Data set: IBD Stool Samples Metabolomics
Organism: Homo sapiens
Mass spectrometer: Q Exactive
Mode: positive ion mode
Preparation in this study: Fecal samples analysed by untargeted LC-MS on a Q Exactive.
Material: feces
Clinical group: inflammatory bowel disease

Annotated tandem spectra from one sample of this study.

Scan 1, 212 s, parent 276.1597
276.1597 (100, C16H22NO3+ (precursor)), 123.0443 (26, C7H7O2+), 86.0966 (21, C5H12N+), 138.0918 (8, C8H12NO+), 112.0759 (7, C6H10NO+), 154.1230 (5, C9H16NO+), 149.0600 (4, C9H9O2+), 128.1073 (3, C7H14NO+), 153.1151 (2), 124.0478 (2)
Call: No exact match. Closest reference: Piperanine, O=C(C=CCCc1ccc2c(c1)OCO2)N1CCCCC1 ([M+H]+ 288.1594), shifted by -12.0000 (-C). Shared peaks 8, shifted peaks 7. Likely C16H21NO3, observed as [M+H]+. The scaffold is a hypothesis.

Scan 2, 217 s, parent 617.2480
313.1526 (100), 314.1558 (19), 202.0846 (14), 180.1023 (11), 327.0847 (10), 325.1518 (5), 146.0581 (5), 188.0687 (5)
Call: Unknown.

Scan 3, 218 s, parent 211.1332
147.1172 (100, C11H15+ (CH2O2 + H2O lost)), 81.0701 (47, C6H9+), 119.0859 (45, C9H11+ (C3H8O3 lost)), 105.0700 (33, C8H9+), 121.1013 (32, C9H13+ (C3H6O3 lost)), 133.1015 (32, C10H13+ (C2H6O3 lost)), 165.1275 (31, C11H17O+ (CH2O2 lost)), 123.1171 (28, C9H15+ (C3H4O3 lost)), 107.0857 (27, C8H11+), 95.0857 (27, C7H11+)
Call: Ion formula C12H19O3+; adduct and structure open.

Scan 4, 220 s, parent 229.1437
229.1437 (100, C12H21O4+ (precursor)), 147.1172 (92, C11H15+ (CH6O4 lost)), 165.1278 (44, C11H17O+ (CH2O2 + H2O lost)), 123.1171 (29, C9H15+), 81.0701 (27, C6H9+), 175.1122 (23, C12H15O+ (3 H2O lost)), 121.1015 (23, C9H13+), 119.0861 (18, C9H11+), 105.0701 (17, C8H9+), 157.1013 (17, C12H13+ (H8O4 lost))
Call: Level 3: C12H20O4 | [M+H]+ | FA 12:2;O2 or isomer.

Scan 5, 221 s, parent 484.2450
359.1606 (100, C19H23N2O5+), 360.1640 (23), 180.1023 (22, C10H14NO2+), 331.1656 (22, C18H23N2O4+), 166.0866 (18, C9H12NO2+), 303.1707 (10, C17H23N2O3+), 152.0709 (9, C8H10NO2+), 271.1445 (6, C16H19N2O2+), 332.1691 (6), 194.0819 (6, C10H12NO3+)
Call: Likely formula C26H33N3O6 ([M+H]+, ion C26H34N3O6+).

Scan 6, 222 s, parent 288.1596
288.1597 (100, C17H22NO3+ (precursor)), 98.0602 (35, C5H8NO+), 123.0444 (22, C7H7O2+), 165.1151 (20, C10H15NO+•), 72.0811 (11, C4H10N+), 149.0603 (5, C9H9O2+), 150.0915 (4, C9H12NO+), 255.1587 (4), 189.0915 (4, C12H13O2+ (C5H9NO lost)), 166.1230 (3, C10H16NO+)
Call: Likely formula C17H21NO3 ([M+H]+, ion C17H22NO3+).
Chance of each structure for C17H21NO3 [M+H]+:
- 0.18 O=C(C=CC=CCCc1ccc(O)c(O)c1)N1CCCC1 (in silico)
- 0.82 something else

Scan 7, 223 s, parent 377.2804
72.0811 (100, C4H10N+), 359.2696 (93, C22H35N2O2+ (H2O lost)), 377.2803 (62, C22H37N2O3+ (precursor)), 342.2430 (48, C22H32NO2+ (H2O + NH3 lost)), 121.1016 (27, C9H13+), 107.0857 (26, C8H11+), 93.0700 (25, C7H9+), 243.1747 (25, C17H23O+), 109.1013 (24, C8H13+), 360.2735 (20)
Call: Likely formula C22H36N2O3 ([M+H]+, ion C22H37N2O3+).

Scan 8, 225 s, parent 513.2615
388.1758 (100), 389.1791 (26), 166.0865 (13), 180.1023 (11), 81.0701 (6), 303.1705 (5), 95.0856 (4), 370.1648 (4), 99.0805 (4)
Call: No annotation.
